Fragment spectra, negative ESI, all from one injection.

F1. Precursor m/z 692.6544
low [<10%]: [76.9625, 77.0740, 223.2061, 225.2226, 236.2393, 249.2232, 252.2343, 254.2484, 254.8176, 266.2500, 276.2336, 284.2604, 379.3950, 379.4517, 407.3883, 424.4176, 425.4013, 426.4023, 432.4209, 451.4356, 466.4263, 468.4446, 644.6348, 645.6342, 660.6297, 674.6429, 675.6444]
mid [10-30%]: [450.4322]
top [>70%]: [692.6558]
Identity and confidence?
Ion C44H86NO4-, likely [M-H]- of C44H87NO4; structure open. (p = 1.00). Observed at 1162 s. Collision energy 30.
Peak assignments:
692.6558 = C44H86NO4- (precursor)
660.6297 = C43H82NO3- loss of CH4O
644.6348 = C43H82NO2- loss of CH4O2
466.4263 = C29H56NO3-
450.4322 = C29H56NO2-
432.4209 = C29H54NO-
407.3883 = C27H51O2-
379.3950 = C26H51O-
284.2604 = C17H34NO2-
276.2336 = C18H30NO-
254.2484 = C16H32NO-
249.2232 = C17H29O-
236.2393 = C16H30N-
225.2226 = C15H29O-
223.2061 = C15H27O-

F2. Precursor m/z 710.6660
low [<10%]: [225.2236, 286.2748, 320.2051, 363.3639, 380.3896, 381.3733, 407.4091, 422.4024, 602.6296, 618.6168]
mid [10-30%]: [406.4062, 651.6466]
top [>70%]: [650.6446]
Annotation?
[M+CH3COO]- of Cer 42:0;O2, C42H85NO3. (p = 0.98). Observed at 1167 s. Collision energy 30.
Peak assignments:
650.6446 = C42H84NO3- loss of C2H4O2
406.4062 = C27H52NO-

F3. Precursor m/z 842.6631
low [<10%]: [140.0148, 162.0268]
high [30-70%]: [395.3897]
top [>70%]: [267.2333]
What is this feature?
Ion C48H93NO8P-, likely [M-H]- of C48H94NO8P; structure open. (p = 0.99). Observed at 1173 s. Collision energy 30.
Peak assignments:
395.3897 = C26H51O2-
267.2333 = C17H31O2-

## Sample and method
Source: Caenorhabditis elegans
Mass spectrometer: Thermo Orbitrap ID-X Tribrid
Run details: material: whole worms (day 1 adults); method: negative mode lipidomics, C18; genotype: osm-8(dr170) mutant; medium: NGM plates with OP50, 51 mM NaCl; time: day 1 adult; sample source: C.Elegans tissue
Project: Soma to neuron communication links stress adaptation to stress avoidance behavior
